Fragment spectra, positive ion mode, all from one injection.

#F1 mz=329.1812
[70.065, 100%] [C4H8N+]
[72.081, 24%] [C4H10N+]
[84.045, 6%] [C4H6NO+]
[84.081, 13%] [C5H10N+]
[86.097, 40%] [C5H12N+]
[90.055, 8%] [C3H8NO2+]
[110.071, 3%]
[116.071, 11%] [C5H10NO2+]
[118.086, 4%] [C5H12NO2+]
[120.081, 6%] [C8H10N+]
[126.055, 7%] [C6H8NO2+]
[129.103, 7%] [C6H13N2O+]
[131.118, 7%] [C6H15N2O+]
[147.113, 4%]
[169.134, 9%] [C9H17N2O+]
[183.149, 15%] [C10H19N2O+]
[185.092, 12%] [C8H13N2O3+]
[186.124, 12%] [C8H16N3O2+]
[196.145, 6%] [C10H18N3O+]
[197.129, 8%] [C10H17N2O2+]
[200.103, 4%] [C8H14N3O3+]
[212.103, 5%] [C9H14N3O3+]
[213.088, 7%] [C9H13N2O4+]
[214.155, 5%] [C10H20N3O2+]
[215.139, 46%] [C10H19N2O3+]
[225.124, 7%] [C11H17N2O3+]
[242.150, 5%] [C11H20N3O3+ loss of C3H5NO2]
[283.176, 4%] [C13H23N4O3+ loss of CH2O2]
Interpretation: Ion C14H25N4O5+, likely [M+H]+ of C14H24N4O5; structure open. RT = 32 s.
Possible structures for C14H24N4O5 [M+H]+ (probability): 0.48 Asn-Val-Pro, CC(C)C(NC(=O)C(N)CC(N)=O)C(=O)N1CCCC1C(=O)O | 0.52 not listed

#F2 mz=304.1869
[70.065, 4%] [C4H8N+]
[72.081, 3%]
[74.024, 3%]
[74.060, 10%] [C3H8NO+]
[84.081, 8%] [C5H10N+]
[86.097, 100%] [C5H12N+]
[87.100, 5%]
[88.039, 3%]
[101.071, 3%]
[125.071, 3%]
[127.050, 14%] [C5H7N2O2+]
[132.102, 13%] [C6H14NO2+]
[142.123, 5%] [C8H16NO+]
[143.118, 7%] [C7H15N2O+]
[145.061, 5%] [C5H9N2O3+]
[155.118, 4%] [C8H15N2O+]
[157.134, 5%] [C8H17N2O+]
[171.113, 3%]
[173.056, 5%] [C6H9N2O4+]
[183.113, 5%] [C9H15N2O2+]
[184.097, 4%]
[187.144, 14%] [C9H19N2O2+]
[191.103, 14%] [C7H15N2O4+]
[201.124, 66%] [C9H17N2O3+]
[202.127, 8%]
[209.129, 9%] [C11H17N2O2+ loss of C2H9NO3]
[215.139, 10%] [C10H19N2O3+ loss of C3H7NO2]
[229.118, 8%] [C10H17N2O4+ loss of C3H9NO]
Interpretation: Ion C13H26N3O5+, likely [M+H]+ of C13H25N3O5; structure open. Likely class: Polypeptides. RT = 35 s

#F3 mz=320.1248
[70.029, 17%] [C3H4NO+]
[70.065, 13%] [C4H8N+]
[72.081, 12%] [C4H10N+]
[83.976, 6%]
[84.081, 12%] [C5H10N+]
[86.097, 58%] [C5H12N+]
[88.039, 5%] [C3H6NO2+]
[130.049, 6%] [C5H8NO3+]
[130.066, 7%] [C9H8N+]
[132.081, 7%] [C9H10N+]
[143.045, 18%] [C5H7N2O3+]
[143.118, 11%]
[146.060, 12%] [C9H8NO+]
[150.059, 7%]
[158.084, 6%]
[159.092, 28%] [C10H11N2+]
[170.060, 5%] [C11H8NO+]
[174.132, 8%]
[188.071, 100%] [C11H10NO2+]
[189.075, 9%]
[205.097, 29%] [C11H13N2O2+]
[207.080, 6%]
[210.270, 6%]
[243.956, 6%]
[256.108, 9%] [C14H14N3O2+ loss of CH2O2 + H2O]
[274.119, 30%] [C14H16N3O3+ loss of CH2O2]
[302.251, 6%]
[320.124, 17%] [C15H18N3O5+ (precursor)]
Interpretation: Ion C15H18N3O5+, likely [M+H]+ of C15H17N3O5; structure open. Likely class: Carboxylic acids and derivatives. RT = 126 s.
Possible structures for C15H17N3O5 [M+H]+ (probability): 0.44 aspartyltryptophan, NC(CC(=O)O)C(=O)NC(Cc1c[nH]c2ccccc12)C(=O)O | 0.56 not listed

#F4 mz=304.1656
[55.055, 5%] [C4H7+]
[56.039, 4%]
[70.066, 15%] [C4H8N+]
[72.081, 100%] [C4H10N+ valine immonium]
[73.085, 6%]
[84.081, 6%] [C5H10N+]
[84.925, 5%]
[86.096, 26%] [C5H12N+]
[88.040, 4%]
[90.977, 18%]
[101.927, 4%]
[116.071, 7%] [C5H10NO2+]
[130.066, 6%] [C9H8N+ indolylmethyl (quinolinium)]
[132.081, 9%] [C9H10N+ from *Cc1c[nH]c2ccccc12]
[132.103, 5%]
[136.061, 4%]
[136.930, 5%]
[144.082, 14%] [C10H10N+]
[146.060, 8%] [C9H8NO+]
[159.092, 29%] [C10H11N2+ tryptophan immonium]
[188.071, 90%] [C11H10NO2+ from *C(Cc1c[nH]c2ccccc12)C(=O)O]
[189.074, 9%]
[205.098, 57%] [C11H13N2O2+ from *NC(Cc1c[nH]c2ccccc12)C(=O)O]
[206.101, 11%]
[233.781, 5%]
[287.139, 13%] [C16H19N2O3+ loss of NH3]
[289.728, 5%]
[304.166, 13%] [C16H22N3O3+ (precursor)]
Interpretation: [M+H]+, C16H21N3O3, CC(C)C(N)C(=O)NC(Cc1c[nH]c2ccccc12)C(=O)O, Val-trp [level 2]. (Carboxylic acids and derivatives). RT = 140 s

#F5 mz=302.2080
[69.070, 3%] [C5H9+]
[70.065, 4%] [C4H8N+]
[75.056, 2%]
[86.097, 100%] [C5H12N+]
[87.100, 4%]
[114.055, 2%]
[116.071, 5%] [C5H10NO2+]
[130.065, 3%]
[132.081, 4%]
[132.102, 11%] [C6H14NO2+]
[143.118, 25%] [C7H15N2O+]
[144.121, 3%]
[159.092, 16%]
[171.113, 11%]
[189.124, 12%] [C8H17N2O3+]
[285.124, 5%]
[286.128, 2%]
[302.207, 2%] [C14H28N3O4+ (precursor)]
Interpretation: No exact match. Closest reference: Leucylvaline, CC(C)CC(N)C(=O)NC(C(=O)O)C(C)C ([M+H]+ 231.1703), shifted by +71.0371 (+C3H5NO). That gives C14H27N3O4 ([M+H]+). The link is tentative. RT = 150 s

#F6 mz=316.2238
[70.066, 7%] [C4H8N+]
[80.982, 4%]
[84.081, 6%] [C5H10N+]
[86.097, 94%] [C5H12N+]
[89.071, 3%]
[109.101, 4%] [C8H13+]
[120.081, 5%] [C8H10N+]
[132.102, 9%] [C6H14NO2+]
[144.154, 4%]
[157.134, 100%] [C8H17N2O+]
[158.137, 7%]
[158.164, 4%]
[185.129, 23%] [C9H17N2O2+]
[187.072, 4%]
[195.051, 4%]
[234.149, 6%] [C14H20NO2+ loss of CH10N2O2]
[253.248, 4%]
[261.805, 4%]
Interpretation: Ion C15H30N3O4+, likely [M+H]+ of C15H29N3O4; structure open. RT = 151 s.
Possible structures for C15H29N3O4 [M+H]+ (probability): 0.08 Ala-Ile-Ile, CCC(C)C(NC(=O)C(NC(=O)C(C)N)C(C)CC)C(=O)O | 0.06 Ala-Ile-Leu, CCC(C)C(NC(=O)C(C)N)C(=O)NC(CC(C)C)C(=O)O | 0.05 Ala-Leu-Ile, CCC(C)C(NC(=O)C(CC(C)C)NC(=O)C(C)N)C(=O)O | 0.03 Ala-Leu-Leu, CC(C)CC(NC(=O)C(CC(C)C)NC(=O)C(C)N)C(=O)O | 0.78 not listed

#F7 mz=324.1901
[50.972, 4%]
[70.065, 5%] [C4H8N+]
[77.910, 5%]
[83.107, 5%]
[84.081, 6%] [C5H10N+]
[86.097, 9%] [C5H12N+]
[91.890, 8%]
[98.021, 8%] [C2H5NNaO2+]
[104.937, 5%]
[112.083, 5%]
[120.081, 6%] [C8H10N+]
[154.084, 14%] [C6H13NNaO2+]
[163.077, 5%] [C10H11O2+]
[169.157, 6%]
[177.055, 6%] [C10H9O3+]
[195.077, 18%]
[211.106, 79%] [C8H16N2NaO3+]
[321.703, 6%]
[324.189, 100%] [C14H27N3NaO4+ (precursor)]
Interpretation: Ion C14H27N3NaO4+, likely [M+Na]+ of C14H27N3O4; structure open. RT = 152 s

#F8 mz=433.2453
[70.065, 12%] [C4H8N+]
[72.081, 12%] [C4H10N+]
[85.028, 3%]
[86.097, 18%] [C5H12N+]
[116.071, 53%] [C5H10NO2+]
[120.081, 100%] [C8H10N+]
[121.084, 9%]
[142.125, 4%]
[143.118, 34%] [C7H15N2O+]
[171.113, 29%] [C8H15N2O2+]
[188.071, 4%] [C11H10NO2+]
[219.149, 4%]
[232.199, 3%]
[263.139, 43%] [C14H19N2O3+]
[264.142, 7%]
[273.160, 8%] [C16H21N2O2+]
[297.083, 4%]
[307.159, 5%]
[307.349, 3%]
Interpretation: Ion C22H33N4O5+, likely [M+H]+ of C22H32N4O5; structure open. Likely class: Polypeptides. RT = 161 s.
Possible structures for C22H32N4O5 [M+H]+ (probability): 0.14 CC(N)C(=O)NC(C(=O)NC(Cc1ccccc1)C(=O)N1CCCC1C(=O)O)C(C)C (in silico) | 0.86 not listed

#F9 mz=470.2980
[70.065, 20%] [C4H8N+]
[84.045, 8%] [C4H6NO+]
[86.097, 100%] [C5H12N+]
[91.888, 6%]
[91.891, 5%]
[105.977, 4%]
[116.071, 71%] [C5H10NO2+]
[129.066, 7%] [C5H9N2O2+]
[169.134, 4%] [C9H17N2O+]
[196.145, 35%] [C10H18N3O+]
[197.129, 31%] [C10H17N2O2+]
[214.155, 23%] [C10H20N3O2+]
[215.160, 4%]
[224.139, 23%] [C11H18N3O2+]
[224.267, 3%]
[225.124, 9%] [C11H17N2O3+]
[229.155, 47%] [C11H21N2O3+]
[230.158, 5%]
[242.150, 39%] [C11H20N3O3+]
[243.153, 6%]
[280.910, 4%]
[298.330, 4%]
[317.396, 4%]
[337.223, 7%] [C17H29N4O3+]
[340.750, 4%]
[355.234, 31%] [C17H31N4O4+]
[423.347, 4%]
[433.707, 4%]
Interpretation: Ion C22H40N5O6+, likely [M+H]+ of C22H39N5O6; structure open. RT = 166 s.
Possible structures for C22H39N5O6 [M+H]+ (probability): 0.10 Gln-Leu-Leu-Pro, CC(C)CC(NC(=O)C(N)CCC(N)=O)C(=O)NC(CC(C)C)C(=O)N1CCCC1C(=O)O | 0.90 not listed

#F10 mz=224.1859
[55.055, 14%] [C4H7+]
[57.070, 17%] [C4H9+ from *CCCC]
[79.054, 6%] [C6H7+]
[84.960, 6%]
[89.060, 100%] [C4H9O2+ from *CCOCCO]
[90.063, 6%]
[93.070, 10%] [C7H9+]
[101.096, 12%] [C6H13O+ from *CCOCCCC]
[113.964, 45%]
[121.065, 8%]
[121.102, 5%] [C9H13+]
[131.975, 7%]
[133.086, 40%]
[137.965, 8%]
[141.959, 38%]
[143.959, 5%]
[143.997, 5%]
[145.123, 17%] [C8H17O2+ from *CCOCCOCCCC]
[151.097, 37%] [C6H15O4+ from *OCCOCCOCCO]
[151.157, 5%]
[155.975, 19%]
[159.969, 22%]
[162.008, 8%]
[165.055, 13%]
[177.957, 10%]
[200.973, 13%]
[207.159, 27%] [C10H23O4+ loss of NH3]
[208.163, 7%]
Interpretation: Triethylene glycol monobutyl ether, CCCCOCCOCCOCCO; C10H22O4, [M+NH4]+. No standard was run. Likely class: Organooxygen compounds. RT = 182 s.
Possible structures for C10H22O4 [M+NH4]+ (probability): 0.97 Triethylene glycol monobutyl ether, CCCCOCCOCCOCCO | 0.03 not listed

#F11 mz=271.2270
[55.055, 39%] [C4H7+]
[57.070, 24%] [C4H9+]
[67.055, 27%] [C5H7+]
[69.070, 100%] [C5H9+]
[81.070, 88%] [C6H9+]
[83.086, 89%] [C6H11+]
[93.070, 32%] [C7H9+]
[95.086, 86%] [C7H11+]
[97.065, 27%] [C6H9O+]
[97.101, 93%] [C7H13+]
[105.070, 20%]
[107.086, 33%] [C8H11+]
[109.101, 58%] [C8H13+]
[111.081, 17%] [C7H11O+]
[111.117, 38%] [C8H15+]
[119.086, 39%]
[121.101, 58%] [C9H13+]
[123.117, 41%] [C9H15+]
[133.102, 35%]
[135.117, 53%] [C10H15+]
[137.096, 22%] [C9H13O+]
[147.117, 32%]
[149.133, 18%] [C11H17+]
[161.133, 26%]
[175.148, 17%]
[217.195, 57%]
[235.206, 41%] [C16H27O+ loss of 2 H2O]
[253.216, 16%] [C16H29O2+ loss of H2O]
Interpretation: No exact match. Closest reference: FA 16:1 ([M+H]+ 255.2319), shifted by +15.9949 (+O). That gives C16H30O3 ([M+H]+). Probably an extra oxygen (hydroxylated or oxidized form); the site is not known. The scaffold is a hypothesis. RT = 239 s

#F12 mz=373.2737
[90.977, 25%]
[91.888, 8%]
[91.890, 17%]
[93.070, 10%] [C7H9+]
[95.086, 11%] [C7H11+]
[101.060, 8%] [C5H9O2+]
[105.070, 7%] [C8H9+]
[107.085, 8%] [C8H11+]
[123.117, 7%] [C9H15+]
[127.076, 8%] [C7H11O2+]
[135.117, 7%] [C10H15+]
[145.102, 8%] [C11H13+]
[147.117, 7%] [C11H15+]
[159.117, 8%] [C12H15+]
[172.126, 7%]
[185.133, 14%] [C14H17+]
[196.954, 7%]
[200.153, 6%]
[209.133, 11%]
[213.164, 17%] [C16H21+]
[227.143, 11%] [C16H19O+]
[241.195, 10%] [C18H25+]
[247.169, 11%] [C16H23O2+]
[337.253, 11%] [C24H33O+ loss of 2 H2O]
[346.907, 7%]
[355.263, 100%] [C24H35O2+ loss of H2O]
[356.267, 31%]
[373.274, 13%] [C24H37O3+ (precursor)]
Interpretation: [M+H-2H2O]+ of C24H40O5: cholic acid, CC(CCC(=O)O)C1CCC2C3C(O)CC4CC(O)CCC4(C)C3CC(O)C12C, or an isomer much like it. Likely class: Steroids and steroid derivatives. RT = 257 s.
Possible structures for C24H40O5 [M+H-2H2O]+ (probability): 0.48 cholic acid, CC(CCC(=O)O)C1CCC2C3C(O)CC4CC(O)CCC4(C)C3CC(O)C12C | 0.06 1,3,12-Trihydroxycholan-24-oic acid, CC(CCC(=O)O)C1CCC2C3CCC4CC(O)CC(O)C4(C)C3CC(O)C12C | 0.04 3alpha,12alpha,15alpha-Trihydroxy-5beta-cholan-24-oic Acid, CC(CCC(=O)O)C1CC(O)C2C3CCC4CC(O)CCC4(C)C3CC(O)C12C | 0.04 avicholic acid, CC(CCC(=O)O)C1C(O)CC2C3C(O)CC4CC(O)CCC4(C)C3CCC21C | 0.38 not listed

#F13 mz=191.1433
[59.050, 57%] [C3H7O+]
[62.982, 13%]
[79.041, 12%]
[81.070, 30%] [C6H9+]
[91.054, 12%] [C7H7+]
[93.070, 29%] [C7H9+ loss of C6H10O]
[95.086, 24%] [C7H11+ loss of C6H8O]
[97.076, 12%]
[105.070, 21%] [C8H9+ loss of C5H10O]
[107.086, 27%] [C8H11+ loss of C5H8O]
[108.905, 26%]
[109.064, 15%]
[109.076, 29%]
[110.071, 22%]
[119.049, 100%] [C8H7O+ loss of C5H12]
[124.087, 22%]
[131.086, 18%] [C10H11+ loss of C3H8O]
[132.988, 38%]
[133.065, 39%] [C9H9O+ loss of C4H10]
[133.102, 30%] [C10H13+ loss of C3H6O]
[149.082, 66%]
[150.090, 14%]
[150.103, 25%]
[151.098, 31%]
[163.112, 12%] [C11H15O+ loss of C2H4]
[173.133, 38%] [C13H17+ loss of H2O]
[175.098, 25%]
[191.144, 29%] [C13H19O+ (precursor)]
Interpretation: The ion is C13H19O+. RT = 419 s

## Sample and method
Organism: Mus musculus
Acquired on: Q Exactive
Treatment: mono-colonized with Clostridium sordelli
Material: feces
Study: Mono-Colonized GF Reporter Mice
